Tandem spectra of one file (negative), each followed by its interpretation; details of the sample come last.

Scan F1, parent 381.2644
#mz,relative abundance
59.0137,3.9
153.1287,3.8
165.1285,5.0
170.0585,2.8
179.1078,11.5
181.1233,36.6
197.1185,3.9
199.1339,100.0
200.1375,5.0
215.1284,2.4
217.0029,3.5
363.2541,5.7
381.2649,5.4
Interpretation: Ion formula C22H37O5-; adduct and structure open. Confidence 1.00. Collision energy 27.5.
Annotated peaks: m/z 165.1285 C11H17O- | m/z 179.1078 C11H15O2- | m/z 181.1233 C11H17O2- | m/z 199.1339 C11H19O3- (loss of C11H18O2) | m/z 363.2541 C22H35O4- (loss of H2O) | m/z 381.2649 C22H37O5- precursor

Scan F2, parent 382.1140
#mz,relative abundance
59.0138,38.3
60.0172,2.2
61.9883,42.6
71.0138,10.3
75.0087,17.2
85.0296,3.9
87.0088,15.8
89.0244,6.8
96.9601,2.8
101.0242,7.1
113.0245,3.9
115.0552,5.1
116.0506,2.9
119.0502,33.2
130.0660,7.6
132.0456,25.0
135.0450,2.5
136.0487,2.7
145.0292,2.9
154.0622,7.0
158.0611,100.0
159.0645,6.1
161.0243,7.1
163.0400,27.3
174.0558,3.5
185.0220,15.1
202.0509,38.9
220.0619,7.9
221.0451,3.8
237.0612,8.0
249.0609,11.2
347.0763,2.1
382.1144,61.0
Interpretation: Ion formula C17H20NO9-; adduct and structure open. Confidence 1.00. Collision energy 27.5.
Annotated peaks: m/z 59.0138 C2H3O2- | m/z 71.0138 C3H3O2- | m/z 75.0087 C2H3O3- | m/z 87.0088 C3H3O3- | m/z 89.0244 C3H5O3- | m/z 101.0242 C4H5O3- | m/z 115.0552 C9H7- | m/z 119.0502 C8H7O- | m/z 130.0660 C9H8N- | m/z 132.0456 C8H6NO- | m/z 158.0611 C10H8NO- | m/z 161.0243 C9H5O3- | m/z 163.0400 C9H7O3- | m/z 202.0509 C11H8NO3- (loss of C6H12O6) | m/z 220.0619 C11H10NO4- (loss of C6H10O5) | m/z 382.1144 C17H20NO9- precursor

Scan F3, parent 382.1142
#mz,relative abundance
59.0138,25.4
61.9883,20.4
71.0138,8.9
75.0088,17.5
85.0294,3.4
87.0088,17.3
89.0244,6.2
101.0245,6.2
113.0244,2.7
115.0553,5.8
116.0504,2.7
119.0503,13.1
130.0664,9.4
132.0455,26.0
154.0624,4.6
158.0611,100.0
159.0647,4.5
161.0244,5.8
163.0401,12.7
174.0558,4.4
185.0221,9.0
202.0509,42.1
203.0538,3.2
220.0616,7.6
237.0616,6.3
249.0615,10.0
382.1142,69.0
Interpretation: Ion formula C17H20NO9-; adduct and structure open. Confidence 1.00. Collision energy 27.5.
Annotated peaks: m/z 59.0138 C2H3O2- | m/z 71.0138 C3H3O2- | m/z 75.0088 C2H3O3- | m/z 87.0088 C3H3O3- | m/z 89.0244 C3H5O3- | m/z 101.0245 C4H5O3- | m/z 115.0553 C9H7- | m/z 119.0503 C8H7O- | m/z 130.0664 C9H8N- | m/z 132.0455 C8H6NO- | m/z 158.0611 C10H8NO- | m/z 161.0244 C9H5O3- | m/z 163.0401 C9H7O3- | m/z 174.0558 C10H8NO2- | m/z 202.0509 C11H8NO3- (loss of C6H12O6) | m/z 220.0616 C11H10NO4- (loss of C6H10O5) | m/z 237.0616 C8H13O8- (loss of C9H7NO) | m/z 249.0615 C9H13O8- (loss of C8H7NO) | m/z 382.1142 C17H20NO9- precursor

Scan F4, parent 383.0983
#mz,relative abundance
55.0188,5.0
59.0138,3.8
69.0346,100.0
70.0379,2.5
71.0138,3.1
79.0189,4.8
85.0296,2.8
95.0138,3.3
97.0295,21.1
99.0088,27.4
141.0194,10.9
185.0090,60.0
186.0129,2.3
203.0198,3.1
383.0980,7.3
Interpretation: Likely formula C17H20O10 ([M-H]-, ion C17H19O10-). Confidence 0.98. Collision energy 27.5.
Annotated peaks: m/z 55.0188 C3H3O- | m/z 69.0346 C4H5O- | m/z 79.0189 C5H3O- | m/z 97.0295 C5H5O2- | m/z 99.0088 C4H3O3- | m/z 141.0194 C6H5O4- | m/z 185.0090 C7H5O6- (loss of C10H14O4) | m/z 383.0980 C17H19O10- precursor

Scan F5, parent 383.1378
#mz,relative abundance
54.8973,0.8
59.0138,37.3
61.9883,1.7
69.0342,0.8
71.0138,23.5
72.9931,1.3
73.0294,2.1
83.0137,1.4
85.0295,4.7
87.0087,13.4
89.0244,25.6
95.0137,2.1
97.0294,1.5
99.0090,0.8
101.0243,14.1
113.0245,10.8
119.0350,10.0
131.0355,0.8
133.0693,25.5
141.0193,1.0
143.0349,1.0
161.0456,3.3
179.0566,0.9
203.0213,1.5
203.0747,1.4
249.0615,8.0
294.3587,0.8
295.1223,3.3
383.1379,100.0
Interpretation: Ion formula C15H27O9S-; adduct and structure open. Confidence 0.96. Collision energy 27.5.
Annotated peaks: m/z 59.0138 C2H3O2- | m/z 71.0138 C3H3O2- | m/z 73.0294 C3H5O2- | m/z 85.0295 C4H5O2- | m/z 87.0087 C3H3O3- | m/z 89.0244 C3H5O3- | m/z 95.0137 C5H3O2- | m/z 97.0294 C5H5O2- | m/z 101.0243 C4H5O3- | m/z 113.0245 C5H5O3- | m/z 119.0350 C4H7O4- | m/z 133.0693 C6H13OS- | m/z 161.0456 C6H9O5- | m/z 203.0213 C7H7O7- (loss of C8H20O2S) | m/z 249.0615 C9H13O8- (loss of C6H14OS) | m/z 295.1223 C12H23O6S- (loss of C3H4O3) | m/z 383.1379 C15H27O9S- precursor

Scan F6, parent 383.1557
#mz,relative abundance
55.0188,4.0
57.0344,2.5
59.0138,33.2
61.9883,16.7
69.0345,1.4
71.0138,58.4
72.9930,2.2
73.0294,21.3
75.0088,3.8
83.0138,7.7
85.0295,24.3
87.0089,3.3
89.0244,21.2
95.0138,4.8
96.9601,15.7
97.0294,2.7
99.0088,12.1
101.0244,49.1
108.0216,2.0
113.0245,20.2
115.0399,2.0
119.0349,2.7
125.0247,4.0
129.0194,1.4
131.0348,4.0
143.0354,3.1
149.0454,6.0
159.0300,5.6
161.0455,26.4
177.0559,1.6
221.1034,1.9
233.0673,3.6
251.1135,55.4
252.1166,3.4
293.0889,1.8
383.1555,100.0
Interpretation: Ion formula C15H27O11-; adduct and structure open. Confidence 1.00. Collision energy 27.5.
Annotated peaks: m/z 55.0188 C3H3O- | m/z 57.0344 C3H5O- | m/z 59.0138 C2H3O2- | m/z 71.0138 C3H3O2- | m/z 73.0294 C3H5O2- | m/z 75.0088 C2H3O3- | m/z 83.0138 C4H3O2- | m/z 85.0295 C4H5O2- | m/z 87.0089 C3H3O3- | m/z 89.0244 C3H5O3- | m/z 95.0138 C5H3O2- | m/z 97.0294 C5H5O2- | m/z 99.0088 C4H3O3- | m/z 101.0244 C4H5O3- | m/z 113.0245 C5H5O3- | m/z 119.0349 C4H7O4- | m/z 125.0247 C6H5O3- | m/z 131.0348 C5H7O4- | m/z 143.0354 C6H7O4- | m/z 149.0454 C5H9O5- | m/z 159.0300 C6H7O5- | m/z 161.0455 C6H9O5- | m/z 233.0673 C9H13O7- (loss of C6H14O4) | m/z 251.1135 C10H19O7- (loss of C5H8O4) | m/z 383.1555 C15H27O11- precursor

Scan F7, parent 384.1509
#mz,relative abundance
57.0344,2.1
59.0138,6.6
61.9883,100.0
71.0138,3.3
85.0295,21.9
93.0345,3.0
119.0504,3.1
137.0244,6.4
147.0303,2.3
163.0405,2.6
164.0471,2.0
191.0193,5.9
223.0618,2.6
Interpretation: Formula only (level 4): ion C14H26NO11-; adduct uncertain. Collision energy 27.5.
Annotated peaks: m/z 59.0138 C2H3O2- | m/z 85.0295 C4H5O2- | m/z 137.0244 C7H5O3- | m/z 191.0193 C6H7O7- (loss of C8H19NO4)

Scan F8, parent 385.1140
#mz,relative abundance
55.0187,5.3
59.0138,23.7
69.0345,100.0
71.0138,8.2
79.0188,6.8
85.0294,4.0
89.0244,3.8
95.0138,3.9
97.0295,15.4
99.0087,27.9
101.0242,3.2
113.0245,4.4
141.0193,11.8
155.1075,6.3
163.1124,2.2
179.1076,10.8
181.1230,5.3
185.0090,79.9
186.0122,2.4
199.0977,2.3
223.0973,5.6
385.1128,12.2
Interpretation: Likely formula C17H22O10 ([M-H]-, ion C17H21O10-). Confidence 0.97. Collision energy 27.5.
Annotated peaks: m/z 55.0187 C3H3O- | m/z 59.0138 C2H3O2- | m/z 69.0345 C4H5O- | m/z 71.0138 C3H3O2- | m/z 79.0188 C5H3O- | m/z 85.0294 C4H5O2- | m/z 97.0295 C5H5O2- | m/z 99.0087 C4H3O3- | m/z 113.0245 C5H5O3- | m/z 141.0193 C6H5O4- | m/z 155.1075 C9H15O2- | m/z 179.1076 C11H15O2- | m/z 181.1230 C11H17O2- | m/z 185.0090 C7H5O6- | m/z 223.0973 C12H15O4- (loss of C5H6O6) | m/z 385.1128 C17H21O10- precursor

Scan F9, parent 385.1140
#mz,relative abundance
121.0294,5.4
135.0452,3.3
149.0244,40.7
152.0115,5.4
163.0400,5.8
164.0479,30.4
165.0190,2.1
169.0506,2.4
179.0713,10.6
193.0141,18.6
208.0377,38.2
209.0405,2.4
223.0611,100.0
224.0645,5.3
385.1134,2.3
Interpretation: Likely formula C17H22O10 ([M-H]-, ion C17H21O10-). Confidence 0.99. Collision energy 27.5.
Chance of each structure for C17H22O10 [M-H]-: Sinapic acid O-glucoside, COc1cc(C=CC(=O)O)cc(OC)c1OC1OC(CO)C(O)C(O)C1O, p=0.49 | Sinapoylhexoside, COc1cc(C=CC(=O)OC2OC(CO)C(O)C(O)C2O)cc(OC)c1O, p=0.16 | none of these, p=0.35
Annotated peaks: m/z 121.0294 C7H5O2- | m/z 149.0244 C8H5O3- | m/z 163.0400 C9H7O3- | m/z 164.0479 C9H8O3-• | m/z 179.0713 C10H11O3- | m/z 193.0141 C9H5O5- (loss of C8H16O5) | m/z 208.0377 C10H8O5-• | m/z 223.0611 C11H11O5- (loss of C6H10O5) | m/z 385.1134 C17H21O10- precursor

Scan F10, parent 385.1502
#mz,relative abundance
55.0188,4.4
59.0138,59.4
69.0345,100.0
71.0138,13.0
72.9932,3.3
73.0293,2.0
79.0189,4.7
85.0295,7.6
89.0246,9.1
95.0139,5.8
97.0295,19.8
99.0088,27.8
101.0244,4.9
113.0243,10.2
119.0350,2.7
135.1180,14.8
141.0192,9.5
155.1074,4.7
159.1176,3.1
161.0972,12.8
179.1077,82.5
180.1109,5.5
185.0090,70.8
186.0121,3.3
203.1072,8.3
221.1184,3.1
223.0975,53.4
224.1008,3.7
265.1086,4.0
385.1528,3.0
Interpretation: Likely formula C18H26O9 ([M-H]-, ion C18H25O9-). Confidence 0.98. Collision energy 27.5.
Annotated peaks: m/z 55.0188 C3H3O- | m/z 59.0138 C2H3O2- | m/z 69.0345 C4H5O- | m/z 71.0138 C3H3O2- | m/z 79.0189 C5H3O- | m/z 85.0295 C4H5O2- | m/z 89.0246 C3H5O3- | m/z 95.0139 C5H3O2- | m/z 97.0295 C5H5O2- | m/z 99.0088 C4H3O3- | m/z 101.0244 C4H5O3- | m/z 113.0243 C5H5O3- | m/z 135.1180 C10H15- | m/z 141.0192 C6H5O4- | m/z 155.1074 C9H15O2- | m/z 161.0972 C11H13O- | m/z 179.1077 C11H15O2- | m/z 185.0090 C7H5O6- | m/z 223.0975 C12H15O4- (loss of C6H10O5) | m/z 265.1086 C14H17O5- (loss of C4H8O4) | m/z 385.1528 C18H25O9- precursor

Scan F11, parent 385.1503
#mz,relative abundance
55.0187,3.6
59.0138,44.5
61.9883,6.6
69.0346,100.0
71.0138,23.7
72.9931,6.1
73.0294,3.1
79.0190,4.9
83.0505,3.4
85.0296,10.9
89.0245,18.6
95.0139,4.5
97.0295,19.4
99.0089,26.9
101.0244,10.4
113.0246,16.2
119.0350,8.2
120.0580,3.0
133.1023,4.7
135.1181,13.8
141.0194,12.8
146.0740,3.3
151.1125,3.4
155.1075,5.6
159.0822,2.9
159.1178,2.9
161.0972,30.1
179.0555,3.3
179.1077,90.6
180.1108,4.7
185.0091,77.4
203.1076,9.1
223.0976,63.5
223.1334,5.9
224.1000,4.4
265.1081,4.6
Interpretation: Likely formula C18H26O9 ([M-H]-, ion C18H25O9-). Confidence 0.98. Collision energy 27.5.
Annotated peaks: m/z 59.0138 C2H3O2- | m/z 69.0346 C4H5O- | m/z 71.0138 C3H3O2- | m/z 72.9931 C2HO3- | m/z 79.0190 C5H3O- | m/z 85.0296 C4H5O2- | m/z 89.0245 C3H5O3- | m/z 95.0139 C5H3O2- | m/z 97.0295 C5H5O2- | m/z 99.0089 C4H3O3- | m/z 101.0244 C4H5O3- | m/z 113.0246 C5H5O3- | m/z 119.0350 C4H7O4- | m/z 133.1023 C10H13- | m/z 135.1181 C10H15- | m/z 141.0194 C6H5O4- | m/z 155.1075 C9H15O2- | m/z 161.0972 C11H13O- | m/z 179.1077 C11H15O2- | m/z 185.0091 C7H5O6- | m/z 203.1076 C13H15O2- (loss of C5H10O7) | m/z 223.0976 C12H15O4- (loss of C6H10O5) | m/z 265.1081 C14H17O5- (loss of C4H8O4)

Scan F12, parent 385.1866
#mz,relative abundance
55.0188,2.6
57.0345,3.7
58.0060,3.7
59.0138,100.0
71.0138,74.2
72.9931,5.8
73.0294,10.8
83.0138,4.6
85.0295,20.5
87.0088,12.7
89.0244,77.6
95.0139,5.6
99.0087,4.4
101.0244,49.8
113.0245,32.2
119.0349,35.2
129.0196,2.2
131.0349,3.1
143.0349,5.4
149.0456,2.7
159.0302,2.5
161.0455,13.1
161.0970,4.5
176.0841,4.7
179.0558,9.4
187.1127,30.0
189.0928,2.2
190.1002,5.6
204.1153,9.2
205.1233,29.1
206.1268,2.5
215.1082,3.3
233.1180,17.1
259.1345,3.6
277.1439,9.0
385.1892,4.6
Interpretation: Likely formula C19H30O8 ([M-H]-, ion C19H29O8-). Confidence 0.98. Collision energy 27.5.
Annotated peaks: m/z 59.0138 C2H3O2- | m/z 71.0138 C3H3O2- | m/z 72.9931 C2HO3- | m/z 73.0294 C3H5O2- | m/z 83.0138 C4H3O2- | m/z 85.0295 C4H5O2- | m/z 87.0088 C3H3O3- | m/z 89.0244 C3H5O3- | m/z 95.0139 C5H3O2- | m/z 99.0087 C4H3O3- | m/z 101.0244 C4H5O3- | m/z 113.0245 C5H5O3- | m/z 119.0349 C4H7O4- | m/z 143.0349 C6H7O4- | m/z 161.0455 C6H9O5- | m/z 161.0970 C11H13O- | m/z 179.0558 C6H11O6- | m/z 187.1127 C13H15O- (loss of C6H14O7) | m/z 205.1233 C13H17O2- (loss of C6H12O6) | m/z 385.1892 C19H29O8- precursor

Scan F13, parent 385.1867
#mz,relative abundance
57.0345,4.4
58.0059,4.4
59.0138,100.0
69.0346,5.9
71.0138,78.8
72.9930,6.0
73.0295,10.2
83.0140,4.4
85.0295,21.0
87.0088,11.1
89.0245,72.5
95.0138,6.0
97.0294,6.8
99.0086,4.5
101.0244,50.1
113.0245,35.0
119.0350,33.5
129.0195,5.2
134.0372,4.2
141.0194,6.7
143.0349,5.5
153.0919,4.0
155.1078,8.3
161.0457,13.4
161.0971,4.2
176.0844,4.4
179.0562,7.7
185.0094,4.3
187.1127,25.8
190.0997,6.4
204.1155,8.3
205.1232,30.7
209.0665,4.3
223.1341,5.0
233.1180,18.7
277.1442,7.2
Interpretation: Likely formula C19H30O8 ([M-H]-, ion C19H29O8-). Confidence 0.97. Collision energy 27.5.
Annotated peaks: m/z 57.0345 C3H5O- | m/z 59.0138 C2H3O2- | m/z 69.0346 C4H5O- | m/z 71.0138 C3H3O2- | m/z 72.9930 C2HO3- | m/z 73.0295 C3H5O2- | m/z 83.0140 C4H3O2- | m/z 85.0295 C4H5O2- | m/z 87.0088 C3H3O3- | m/z 89.0245 C3H5O3- | m/z 95.0138 C5H3O2- | m/z 97.0294 C5H5O2- | m/z 99.0086 C4H3O3- | m/z 101.0244 C4H5O3- | m/z 113.0245 C5H5O3- | m/z 119.0350 C4H7O4- | m/z 129.0195 C5H5O4- | m/z 141.0194 C6H5O4- | m/z 143.0349 C6H7O4- | m/z 153.0919 C9H13O2- | m/z 155.1078 C9H15O2- | m/z 161.0457 C6H9O5- | m/z 161.0971 C11H13O- | m/z 179.0562 C6H11O6- | m/z 185.0094 C7H5O6- | m/z 187.1127 C13H15O- (loss of C6H14O7) | m/z 205.1232 C13H17O2- (loss of C6H12O6) | m/z 209.0665 C7H13O7- (loss of C12H16O) | m/z 223.1341 C13H19O3- (loss of C6H10O5)

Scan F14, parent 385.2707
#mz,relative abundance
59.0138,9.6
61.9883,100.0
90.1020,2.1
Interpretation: Ion formula C20H37N2O5-; adduct and structure open. Confidence 0.96. Collision energy 27.5.
Annotated peaks: m/z 59.0138 C2H3O2-

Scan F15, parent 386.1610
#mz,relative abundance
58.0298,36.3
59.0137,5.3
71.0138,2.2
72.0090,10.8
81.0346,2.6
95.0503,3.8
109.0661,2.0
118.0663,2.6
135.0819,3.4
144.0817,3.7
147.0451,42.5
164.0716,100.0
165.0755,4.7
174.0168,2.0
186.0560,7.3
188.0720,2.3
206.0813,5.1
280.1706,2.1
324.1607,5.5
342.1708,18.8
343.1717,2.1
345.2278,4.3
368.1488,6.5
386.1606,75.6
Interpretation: Likely formula C21H25NO6 ([M-H]-, ion C21H24NO6-). Likely class: Carboxylic acids and derivatives. Confidence 0.99. Collision energy 27.5.
Chance of each structure for C21H25NO6 [M-H]-: O=C(O)CC=CCC1C(=O)CCC1CC(=O)NC(Cc1ccccc1)C(=O)O (in silico), p=0.13 | none of these, p=0.87
Annotated peaks: m/z 58.0298 C2H4NO- | m/z 59.0137 C2H3O2- | m/z 72.0090 C2H2NO2- | m/z 147.0451 C9H7O2- | m/z 164.0716 C9H10NO2- | m/z 186.0560 C11H8NO2- | m/z 324.1607 C20H22NO3- (loss of CH2O3) | m/z 386.1606 C21H24NO6- precursor

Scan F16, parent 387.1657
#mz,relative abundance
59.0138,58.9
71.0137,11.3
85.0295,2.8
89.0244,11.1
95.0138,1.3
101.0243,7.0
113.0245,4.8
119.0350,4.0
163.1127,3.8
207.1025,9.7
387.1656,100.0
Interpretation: Likely formula C18H28O9 ([M-H]-, ion C18H27O9-). Likely class: Fatty Acyls. Confidence 0.99. Collision energy 27.5.
Chance of each structure for C18H28O9 [M-H]-: 12:4+3O fatty acyl hexoside, O=C(O)CC1CCC(=O)C1CC=CCCOC1OC(CO)C(O)C(O)C1O, p=0.30 | CC=CC(CC1C(=O)CCC1CC(=O)O)OC1OC(CO)C(O)C(O)C1O, p=0.07 | beta-Glucopyranosyl-11-hydroxyjasmonic acid, CC(C=CCC1C(=O)CCC1CC(=O)O)OC1OC(CO)C(O)C(O)C1O, p=0.05 | O=C(O)CC1CCC(=O)C1CC=CCCOC1C(CO)OC(O)C(O)C1O, p=0.04 | CCC=CCC1C(=O)CC(OC2OC(CO)C(O)C(O)C2O)C1CC(=O)O, p=0.04 | none of these, p=0.50
Annotated peaks: m/z 59.0138 C2H3O2- | m/z 71.0137 C3H3O2- | m/z 85.0295 C4H5O2- | m/z 89.0244 C3H5O3- | m/z 101.0243 C4H5O3- | m/z 113.0245 C5H5O3- | m/z 119.0350 C4H7O4- | m/z 163.1127 C11H15O- | m/z 207.1025 C12H15O3- (loss of C6H12O6) | m/z 387.1656 C18H27O9- precursor

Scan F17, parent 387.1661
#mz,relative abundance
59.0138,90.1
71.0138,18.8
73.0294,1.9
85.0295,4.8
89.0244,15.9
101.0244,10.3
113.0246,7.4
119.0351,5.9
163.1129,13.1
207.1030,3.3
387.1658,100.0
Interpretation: Likely formula C18H28O9 ([M-H]-, ion C18H27O9-). Likely class: Fatty Acyls. Confidence 0.99. Collision energy 27.5.
Chance of each structure for C18H28O9 [M-H]-: 12:4+3O fatty acyl hexoside, O=C(O)CC1CCC(=O)C1CC=CCCOC1OC(CO)C(O)C(O)C1O, p=0.30 | CC=CC(CC1C(=O)CCC1CC(=O)O)OC1OC(CO)C(O)C(O)C1O, p=0.07 | beta-Glucopyranosyl-11-hydroxyjasmonic acid, CC(C=CCC1C(=O)CCC1CC(=O)O)OC1OC(CO)C(O)C(O)C1O, p=0.05 | O=C(O)CC1CCC(=O)C1CC=CCCOC1C(CO)OC(O)C(O)C1O, p=0.04 | CCC=CCC1C(=O)CC(OC2OC(CO)C(O)C(O)C2O)C1CC(=O)O, p=0.04 | none of these, p=0.50
Annotated peaks: m/z 59.0138 C2H3O2- | m/z 71.0138 C3H3O2- | m/z 85.0295 C4H5O2- | m/z 89.0244 C3H5O3- | m/z 101.0244 C4H5O3- | m/z 113.0246 C5H5O3- | m/z 119.0351 C4H7O4- | m/z 163.1129 C11H15O- | m/z 387.1658 C18H27O9- precursor

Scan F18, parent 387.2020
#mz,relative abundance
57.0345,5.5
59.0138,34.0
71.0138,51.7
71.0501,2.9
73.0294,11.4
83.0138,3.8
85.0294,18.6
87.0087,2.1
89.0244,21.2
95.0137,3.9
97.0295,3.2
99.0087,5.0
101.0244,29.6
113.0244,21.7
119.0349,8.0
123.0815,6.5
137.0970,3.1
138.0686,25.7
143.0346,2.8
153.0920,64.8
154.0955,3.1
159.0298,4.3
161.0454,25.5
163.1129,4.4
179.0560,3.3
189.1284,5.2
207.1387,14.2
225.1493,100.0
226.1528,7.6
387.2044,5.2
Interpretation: Ion formula C19H31O8-; adduct and structure open. Confidence 1.00. Collision energy 27.5.
Annotated peaks: m/z 57.0345 C3H5O- | m/z 59.0138 C2H3O2- | m/z 71.0138 C3H3O2- | m/z 73.0294 C3H5O2- | m/z 85.0294 C4H5O2- | m/z 89.0244 C3H5O3- | m/z 99.0087 C4H3O3- | m/z 101.0244 C4H5O3- | m/z 113.0244 C5H5O3- | m/z 119.0349 C4H7O4- | m/z 123.0815 C8H11O- | m/z 138.0686 C8H10O2-• | m/z 153.0920 C9H13O2- | m/z 159.0298 C6H7O5- | m/z 161.0454 C6H9O5- | m/z 163.1129 C11H15O- | m/z 189.1284 C13H17O- (loss of C6H14O7) | m/z 207.1387 C13H19O2- (loss of C6H12O6) | m/z 225.1493 C13H21O3- (loss of C6H10O5) | m/z 387.2044 C19H31O8- precursor

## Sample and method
Organism listed for the study: Boehmeria nivea
MS platform: Q Exactive
Project: Reference metabolome of Boehmeria nivea, several tissues, redundant spectra removed
